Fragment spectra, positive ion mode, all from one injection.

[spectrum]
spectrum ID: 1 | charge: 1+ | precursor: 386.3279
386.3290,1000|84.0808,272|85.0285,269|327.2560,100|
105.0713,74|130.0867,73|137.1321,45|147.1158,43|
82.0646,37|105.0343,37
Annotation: Composition C22H44NO4+; not identified further. Estimated probability 0.95. It comes off at 299 s.
Peak formulas, by exact mass: 82.0646 = C5H8N+; 84.0808 = C5H10N+; 85.0285 = C4H5O2+; 105.0343 = C7H5O+; 105.0713 = C8H9+; 130.0867 = C6H12NO2+; 137.1321 = C10H17+; 327.2560 = C19H35O4+ (C3H9N lost); 386.3290 = C22H44NO4+ precursor

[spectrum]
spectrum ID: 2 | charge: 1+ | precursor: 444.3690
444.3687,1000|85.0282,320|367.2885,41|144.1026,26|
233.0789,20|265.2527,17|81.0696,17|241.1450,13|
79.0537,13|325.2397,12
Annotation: Level 3: CAR 18:0;O | C25H49NO5 | [M+H]+. It comes off at 271 s.
Peak formulas, by exact mass: 81.0696 = C6H9+; 85.0282 = C4H5O2+; 144.1026 = C7H14NO2+; 241.1450 = C13H21O4+; 265.2527 = C18H33O+; 444.3687 = C25H50NO5+ precursor

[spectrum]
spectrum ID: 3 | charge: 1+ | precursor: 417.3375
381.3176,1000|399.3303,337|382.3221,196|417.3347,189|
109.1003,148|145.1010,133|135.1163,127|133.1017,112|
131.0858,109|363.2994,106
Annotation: Composition C27H45O3+; not identified further. Class: Steroids and steroid derivatives. Estimated probability 1.00. It comes off at 242 s.
Possible structures (probability): Calcitriol, C=C1C(=CC=C2CCCC3(C)C2CCC3C(C)CCCC(C)(C)O)CC(O)CC1O as [M+H]+, p=0.25; Secalciferol, C=C1CCC(O)CC1=CC=C1CCCC2(C)C1CCC2C(C)CCC(O)C(C)(C)O as [M+H]+, p=0.16; Tacalcitol, C=C1C(=CC=C2CCCC3(C)C2CCC3C(C)CCC(O)C(C)C)CC(O)CC1O as [M+H]+, p=0.05; 5beta-Bufol, CC(CCCC(C)(O)CO)C1CCC2C3C(O)CC4CC(O)CCC4(C)C3CC(O)C12C as [M+H-2H2O]+, p=0.04; something else, p=0.50
Peak formulas, by exact mass: 131.0858 = C10H11+; 133.1017 = C10H13+; 145.1010 = C11H13+; 381.3176 = C27H41O+ (2 H2O lost); 417.3347 = C27H45O3+ precursor

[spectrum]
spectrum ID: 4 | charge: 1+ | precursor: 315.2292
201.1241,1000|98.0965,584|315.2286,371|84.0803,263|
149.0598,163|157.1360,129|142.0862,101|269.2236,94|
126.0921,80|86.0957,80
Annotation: Ion formula probably C16H31N2O4+. Estimated probability 0.77. It comes off at 172 s.
Peak formulas, by exact mass: 84.0803 = C5H10N+; 98.0965 = C6H12N+; 126.0921 = C7H12NO+; 142.0862 = C7H12NO2+; 149.0598 = C9H9O2+; 201.1241 = C9H17N2O3+; 269.2236 = C15H29N2O2+ (CH2O2 lost); 315.2286 = C16H31N2O4+ precursor

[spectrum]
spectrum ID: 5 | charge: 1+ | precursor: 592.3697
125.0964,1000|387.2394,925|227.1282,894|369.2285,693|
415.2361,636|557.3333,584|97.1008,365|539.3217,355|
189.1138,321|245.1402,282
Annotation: Composition C29H54NO11+; not identified further. Estimated probability 1.00. It comes off at 264 s.
Peak formulas, by exact mass: 97.1008 = C7H13+; 125.0964 = C8H13O+; 189.1138 = C9H17O4+; 227.1282 = C12H19O4+; 245.1402 = C12H21O5+; 369.2285 = C20H33O6+; 387.2394 = C20H35O7+; 415.2361 = C21H35O8+; 539.3217 = C29H47O9+ (2 H2O + NH3 lost); 557.3333 = C29H49O10+ (H2O + NH3 lost)

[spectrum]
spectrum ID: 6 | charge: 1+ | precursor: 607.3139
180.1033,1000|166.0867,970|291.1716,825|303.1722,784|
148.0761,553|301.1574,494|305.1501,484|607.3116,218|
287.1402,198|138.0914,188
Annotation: Likely formula C33H42N4O7 ([M+H]+, ion C33H43N4O7+). Class: Tetrapyrroles and derivatives. Estimated probability 0.93. It comes off at 213 s.
Peak formulas, by exact mass: 138.0914 = C8H12NO+; 148.0761 = C9H10NO+; 166.0867 = C9H12NO2+; 180.1033 = C10H14NO2+; 287.1402 = C16H19N2O3+; 291.1716 = C16H23N2O3+; 301.1574 = C17H21N2O3+; 303.1722 = C17H23N2O3+; 305.1501 = C16H21N2O4+; 607.3116 = C33H43N4O7+ precursor

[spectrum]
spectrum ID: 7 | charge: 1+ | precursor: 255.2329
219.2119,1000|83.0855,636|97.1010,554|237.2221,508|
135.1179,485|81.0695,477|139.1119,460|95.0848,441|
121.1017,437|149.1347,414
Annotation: Composition C16H31O2+; not identified further. Estimated probability 1.00. It comes off at 306 s.
Peak formulas, by exact mass: 81.0695 = C6H9+; 83.0855 = C6H11+; 97.1010 = C7H13+; 121.1017 = C9H13+; 135.1179 = C10H15+; 139.1119 = C9H15O+; 219.2119 = C16H27+ (2 H2O lost); 237.2221 = C16H29O+ (H2O lost)

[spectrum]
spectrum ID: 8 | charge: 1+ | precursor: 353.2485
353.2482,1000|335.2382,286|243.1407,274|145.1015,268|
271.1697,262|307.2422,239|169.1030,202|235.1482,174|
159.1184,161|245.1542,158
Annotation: Composition C24H33O2+; not identified further. Class: Steroids and steroid derivatives. Estimated probability 1.00. It comes off at 220 s.
Peak formulas, by exact mass: 145.1015 = C11H13+; 159.1184 = C12H15+; 235.1482 = C18H19+; 245.1542 = C16H21O2+; 271.1697 = C18H23O2+ (C6H10 lost); 307.2422 = C23H31+ (CH2O2 lost); 335.2382 = C24H31O+ (H2O lost); 353.2482 = C24H33O2+ precursor

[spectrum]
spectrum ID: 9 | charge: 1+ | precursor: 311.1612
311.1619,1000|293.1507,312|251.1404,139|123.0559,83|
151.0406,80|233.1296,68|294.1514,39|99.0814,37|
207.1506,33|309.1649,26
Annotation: Composition C15H23N2O5+; not identified further. Estimated probability 0.99. It comes off at 172 s.
Peak formulas, by exact mass: 99.0814 = C6H11O+; 123.0559 = C6H7N2O+; 151.0406 = C8H7O3+; 207.1506 = C12H19N2O+; 233.1296 = C13H17N2O2+ (C2H6O3 lost); 251.1404 = C13H19N2O3+ (C2H4O2 lost); 293.1507 = C15H21N2O4+ (H2O lost); 311.1619 = C15H23N2O5+ precursor

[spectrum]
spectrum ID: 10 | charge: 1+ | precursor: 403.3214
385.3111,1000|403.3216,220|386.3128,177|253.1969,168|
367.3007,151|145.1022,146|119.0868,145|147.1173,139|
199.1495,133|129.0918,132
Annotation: Composition C26H43O3+; not identified further. Class: Steroids and steroid derivatives. Estimated probability 1.00. It comes off at 229 s.
Peak formulas, by exact mass: 119.0868 = C9H11+; 129.0918 = C7H13O2+; 145.1022 = C11H13+; 147.1173 = C11H15+; 199.1495 = C15H19+; 367.3007 = C26H39O+ (2 H2O lost); 385.3111 = C26H41O2+ (H2O lost); 403.3216 = C26H43O3+ precursor

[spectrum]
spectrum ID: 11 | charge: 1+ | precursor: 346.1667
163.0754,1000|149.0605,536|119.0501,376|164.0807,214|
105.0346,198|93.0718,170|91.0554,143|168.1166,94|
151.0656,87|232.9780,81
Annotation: Composition C19H24NO5+; not identified further. Estimated probability 0.94. It comes off at 305 s.
Peak formulas, by exact mass: 91.0554 = C7H7+; 105.0346 = C7H5O+; 119.0501 = C8H7O+; 149.0605 = C9H9O2+; 163.0754 = C10H11O2+

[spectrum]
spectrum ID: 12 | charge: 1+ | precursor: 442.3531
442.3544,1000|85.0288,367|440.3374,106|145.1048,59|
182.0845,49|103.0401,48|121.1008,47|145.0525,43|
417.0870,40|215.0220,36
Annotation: Lipid: CAR 18:1;O (C25H47NO5, [M+H]+). It comes off at 295 s.
Peak formulas, by exact mass: 85.0288 = C4H5O2+; 103.0401 = C4H7O3+; 121.1008 = C9H13+; 145.0525 = C9H7NO+•; 442.3544 = C25H48NO5+ precursor

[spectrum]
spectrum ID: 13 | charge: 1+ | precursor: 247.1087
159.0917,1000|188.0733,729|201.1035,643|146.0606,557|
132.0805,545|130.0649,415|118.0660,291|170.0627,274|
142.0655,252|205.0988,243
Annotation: Level 2: N-Acetyltryptophan | C13H14N2O3 | [M+H]+ | CC(=O)NC(Cc1c[nH]c2ccccc12)C(=O)O. Belongs to Organic acids and derivatives / Carboxylic acids and derivatives. It comes off at 176 s.
Peak formulas, by exact mass: 118.0660 = C8H8N+ (piece *c1c[nH]c2ccccc12); 130.0649 = C9H8N+ indolylmethyl (quinolinium); 132.0805 = C9H10N+ (piece *Cc1c[nH]c2ccccc12); 142.0655 = C10H8N+; 146.0606 = C9H8NO+; 159.0917 = C10H11N2+ tryptophan immonium; 201.1035 = C12H13N2O+ (CH2O2 lost); 205.0988 = C11H13N2O2+ (C2H2O lost)

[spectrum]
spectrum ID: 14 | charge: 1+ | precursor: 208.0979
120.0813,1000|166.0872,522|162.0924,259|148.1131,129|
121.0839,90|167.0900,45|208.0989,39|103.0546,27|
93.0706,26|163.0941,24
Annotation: [M+H]+, C11H13NO3, CC(=O)NC(Cc1ccccc1)C(=O)O, N-acetylphenylalanine [level 2]. Compound class: Carboxylic acids and derivatives. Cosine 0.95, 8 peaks. It comes off at 173 s.
Peak formulas, by exact mass: 103.0546 = C8H7+; 120.0813 = C8H10N+ phenylalanine immonium; 162.0924 = C10H12NO+ (CH2O2 lost); 166.0872 = C9H12NO2+ (C2H2O lost); 208.0989 = C11H14NO3+ precursor

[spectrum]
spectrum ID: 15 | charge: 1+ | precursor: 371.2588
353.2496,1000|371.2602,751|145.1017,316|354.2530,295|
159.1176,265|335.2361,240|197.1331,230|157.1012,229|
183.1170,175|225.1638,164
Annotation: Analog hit: cholic acid | CC(CCC(=O)O)C1CCC2C3C(O)CC4CC(O)CCC4(C)C3CC(O)C12C | [M+H-2H2O]+ | delta -2.0157 | -H2. That gives C24H35O3+. The formula is firmer than the structure. It comes off at 191 s.
Peak formulas, by exact mass: 145.1017 = C11H13+; 157.1012 = C12H13+; 159.1176 = C12H15+; 183.1170 = C14H15+; 197.1331 = C15H17+; 225.1638 = C17H21+; 353.2496 = C24H33O2+ (H2O lost); 371.2602 = C24H35O3+ precursor

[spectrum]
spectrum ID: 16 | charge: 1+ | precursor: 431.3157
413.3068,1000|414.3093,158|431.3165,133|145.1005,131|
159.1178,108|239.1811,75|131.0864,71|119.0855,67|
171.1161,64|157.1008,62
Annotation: Composition C27H43O4+; not identified further. Class: Steroids and steroid derivatives. Estimated probability 1.00. It comes off at 249 s.
Peak formulas, by exact mass: 119.0855 = C9H11+; 131.0864 = C10H11+; 159.1178 = C12H15+; 239.1811 = C18H23+; 413.3068 = C27H41O3+ (H2O lost); 431.3165 = C27H43O4+ precursor

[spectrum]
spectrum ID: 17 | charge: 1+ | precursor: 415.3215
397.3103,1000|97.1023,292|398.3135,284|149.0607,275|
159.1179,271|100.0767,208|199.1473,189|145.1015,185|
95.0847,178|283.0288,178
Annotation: Composition C27H43O3+; not identified further. Estimated probability 0.99. It comes off at 287 s.
Peak formulas, by exact mass: 97.1023 = C7H13+; 145.1015 = C11H13+; 149.0607 = C9H9O2+; 159.1179 = C12H15+; 397.3103 = C27H41O2+ (H2O lost)

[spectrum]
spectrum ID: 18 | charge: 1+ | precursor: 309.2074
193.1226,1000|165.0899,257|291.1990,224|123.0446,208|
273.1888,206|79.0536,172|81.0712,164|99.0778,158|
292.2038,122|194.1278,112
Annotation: Composition C18H29O4+; not identified further. Estimated probability 0.93. It comes off at 306 s.
Peak formulas, by exact mass: 79.0536 = C6H7+; 81.0712 = C6H9+; 123.0446 = C7H7O2+; 193.1226 = C12H17O2+; 292.2038 = C18H28O3+•

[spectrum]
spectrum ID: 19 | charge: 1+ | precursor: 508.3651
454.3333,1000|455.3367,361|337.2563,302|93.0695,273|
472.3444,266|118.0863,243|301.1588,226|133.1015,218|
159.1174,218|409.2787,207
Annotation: Composition C29H50NO6+; not identified further. Class: Steroids and steroid derivatives. Estimated probability 0.97. It comes off at 239 s.
Peak formulas, by exact mass: 93.0695 = C7H9+; 118.0863 = C5H12NO2+; 133.1015 = C10H13+; 159.1174 = C12H15+; 454.3333 = C29H44NO3+ (3 H2O lost); 472.3444 = C29H46NO4+ (2 H2O lost)

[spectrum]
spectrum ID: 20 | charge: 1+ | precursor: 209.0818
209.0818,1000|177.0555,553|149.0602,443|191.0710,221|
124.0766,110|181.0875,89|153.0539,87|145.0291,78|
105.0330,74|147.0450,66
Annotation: Likely formula C11H12O4 ([M+H]+, ion C11H13O4+). Estimated probability 0.94. It comes off at 182 s.
Possible structures for C11H12O4 [M+H]+ (probability): Sinapaldehyde, COc1cc(C=CC=O)cc(OC)c1O, p=0.14; something else, p=0.86
Peak formulas, by exact mass: 105.0330 = C7H5O+; 145.0291 = C9H5O2+ (C2H8O2 lost); 147.0450 = C9H7O2+ (C2H6O2 lost); 149.0602 = C9H9O2+ (C2H4O2 lost); 177.0555 = C10H9O3+ (CH4O lost); 181.0875 = C10H13O3+ (CO lost); 191.0710 = C11H11O3+ (H2O lost); 209.0818 = C11H13O4+ precursor

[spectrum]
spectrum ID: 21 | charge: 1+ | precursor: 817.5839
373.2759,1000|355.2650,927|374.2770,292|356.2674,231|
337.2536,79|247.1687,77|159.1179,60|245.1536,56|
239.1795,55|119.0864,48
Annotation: Composition C48H81O10+; not identified further. Class: Steroids and steroid derivatives. Estimated probability 1.00. It comes off at 216 s.
Possible structures for C24H40O5 [2M+H]+ (probability): cholic acid, CC(CCC(=O)O)C1CCC2C3C(O)CC4CC(O)CCC4(C)C3CC(O)C12C, p=0.30; something else, p=0.70
Peak formulas, by exact mass: 119.0864 = C9H11+; 159.1179 = C12H15+; 239.1795 = C18H23+; 245.1536 = C16H21O2+; 337.2536 = C24H33O+; 355.2650 = C24H35O2+; 373.2759 = C24H37O3+

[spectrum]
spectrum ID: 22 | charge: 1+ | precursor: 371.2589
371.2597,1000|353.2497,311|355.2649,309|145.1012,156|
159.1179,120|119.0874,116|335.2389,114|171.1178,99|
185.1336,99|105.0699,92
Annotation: Composition C24H35O3+; not identified further. Class: Steroids and steroid derivatives. Estimated probability 1.00. It comes off at 233 s.
Peak formulas, by exact mass: 105.0699 = C8H9+; 145.1012 = C11H13+; 159.1179 = C12H15+; 171.1178 = C13H15+; 185.1336 = C14H17+; 335.2389 = C24H31O+ (2 H2O lost); 353.2497 = C24H33O2+ (H2O lost); 371.2597 = C24H35O3+ precursor

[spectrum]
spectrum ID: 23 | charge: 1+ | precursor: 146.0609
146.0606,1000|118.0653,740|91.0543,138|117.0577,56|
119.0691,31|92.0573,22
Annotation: Composition C9H8NO+; not identified further. Estimated probability 1.00. It comes off at 180 s.
Peak formulas, by exact mass: 91.0543 = C7H7+ (C2HNO lost); 118.0653 = C8H8N+ (CO lost); 146.0606 = C9H8NO+ precursor

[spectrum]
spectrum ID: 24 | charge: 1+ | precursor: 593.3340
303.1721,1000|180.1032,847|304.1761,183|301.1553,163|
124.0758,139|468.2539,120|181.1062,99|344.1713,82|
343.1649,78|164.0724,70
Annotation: Likely formula C33H44N4O6 ([M+H]+, ion C33H45N4O6+). Class: Tetrapyrroles and derivatives. Estimated probability 0.97. It comes off at 241 s.
Possible structures for C33H44N4O6 [M+H]+ (probability): Urobilinogen, CCC1=C(C)C(Cc2[nH]c(Cc3[nH]c(CC4NC(=O)C(C)=C4CC)c(C)c3CCC(=O)O)c(CCC(=O)O)c2C)NC1=O, p=0.47; CCC1=C(C)C(Cc2[nH]c(Cc3[nH]c(CC4NC(=O)C(CC)=C4C)c(C)c3CCC(=O)O)c(CCC(=O)O)c2C)NC1=O, p=0.14; something else, p=0.39
Peak formulas, by exact mass: 124.0758 = C7H10NO+; 180.1032 = C10H14NO2+; 301.1553 = C17H21N2O3+; 303.1721 = C17H23N2O3+; 343.1649 = C19H23N2O4+; 468.2539 = C31H34NO3+

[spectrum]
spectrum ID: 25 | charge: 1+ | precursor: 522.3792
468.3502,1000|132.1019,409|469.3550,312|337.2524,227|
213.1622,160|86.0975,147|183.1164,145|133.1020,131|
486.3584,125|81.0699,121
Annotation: Likely formula C30H51NO6 ([M+H]+, ion C30H52NO6+). Class: Steroids and steroid derivatives. Estimated probability 0.79. It comes off at 252 s.
Peak formulas, by exact mass: 81.0699 = C6H9+; 86.0975 = C5H12N+; 132.1019 = C6H14NO2+; 133.1020 = C10H13+; 468.3502 = C30H46NO3+ (3 H2O lost); 486.3584 = C30H48NO4+ (2 H2O lost)

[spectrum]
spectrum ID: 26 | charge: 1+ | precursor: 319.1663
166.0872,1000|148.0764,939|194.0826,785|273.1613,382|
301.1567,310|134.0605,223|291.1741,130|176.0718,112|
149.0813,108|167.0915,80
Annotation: Likely formula C17H22N2O4 ([M+H]+, ion C17H23N2O4+). Estimated probability 0.96. It comes off at 185 s.
Peak formulas, by exact mass: 134.0605 = C8H8NO+; 148.0764 = C9H10NO+; 166.0872 = C9H12NO2+; 176.0718 = C10H10NO2+; 194.0826 = C10H12NO3+; 273.1613 = C16H21N2O2+ (CH2O2 lost); 301.1567 = C17H21N2O3+ (H2O lost)

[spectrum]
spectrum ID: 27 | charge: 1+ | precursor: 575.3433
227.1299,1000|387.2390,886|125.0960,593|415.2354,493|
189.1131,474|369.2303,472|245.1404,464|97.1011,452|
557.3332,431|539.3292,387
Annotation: Likely formula C29H50O11 ([M+H]+, ion C29H51O11+). Class: Glycerolipids. Estimated probability 0.93. It comes off at 263 s.
Peak formulas, by exact mass: 97.1011 = C7H13+; 125.0960 = C8H13O+; 189.1131 = C9H17O4+; 227.1299 = C12H19O4+; 245.1404 = C12H21O5+; 369.2303 = C20H33O6+; 387.2390 = C20H35O7+; 415.2354 = C21H35O8+; 557.3332 = C29H49O10+ (H2O lost)

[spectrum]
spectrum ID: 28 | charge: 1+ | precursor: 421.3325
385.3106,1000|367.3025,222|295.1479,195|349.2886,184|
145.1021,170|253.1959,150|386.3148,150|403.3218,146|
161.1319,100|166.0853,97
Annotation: Composition C26H45O4+; not identified further. Class: Steroids and steroid derivatives. Estimated probability 1.00. It comes off at 230 s.
Peak formulas, by exact mass: 145.1021 = C11H13+; 349.2886 = C26H37+ (H8O4 lost); 367.3025 = C26H39O+ (3 H2O lost); 385.3106 = C26H41O2+ (2 H2O lost); 403.3218 = C26H43O3+ (H2O lost)

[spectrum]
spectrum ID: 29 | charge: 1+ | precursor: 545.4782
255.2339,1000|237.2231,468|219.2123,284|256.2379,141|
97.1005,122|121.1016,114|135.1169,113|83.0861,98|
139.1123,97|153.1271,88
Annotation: Composition C32H65O6+; not identified further. Class: Fatty Acyls. Estimated probability 0.99. It comes off at 308 s.
Peak formulas, by exact mass: 83.0861 = C6H11+; 121.1016 = C9H13+; 135.1169 = C10H15+; 139.1123 = C9H15O+; 153.1271 = C10H17O+; 219.2123 = C16H27+; 237.2231 = C16H29O+; 255.2339 = C16H31O2+

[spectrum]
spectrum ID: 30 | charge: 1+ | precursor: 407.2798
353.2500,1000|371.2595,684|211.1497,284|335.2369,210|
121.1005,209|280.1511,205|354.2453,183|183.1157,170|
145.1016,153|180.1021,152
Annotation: Composition C24H39O5+; not identified further. Class: Steroids and steroid derivatives. Estimated probability 0.99. It comes off at 201 s.
Peak formulas, by exact mass: 145.1016 = C11H13+; 211.1497 = C16H19+; 335.2369 = C24H31O+ (H8O4 lost); 353.2500 = C24H33O2+ (3 H2O lost); 371.2595 = C24H35O3+ (2 H2O lost)

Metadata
Organism: Homo sapiens
Acquired on: maXis
Sample: extract: ethanol extraction; clinical group: rotavirus vaccine non-responder; recent antibiotic use: <1 week; material: stool
Project: CMI - UVA Fecal Metabolomics 10.11.2018
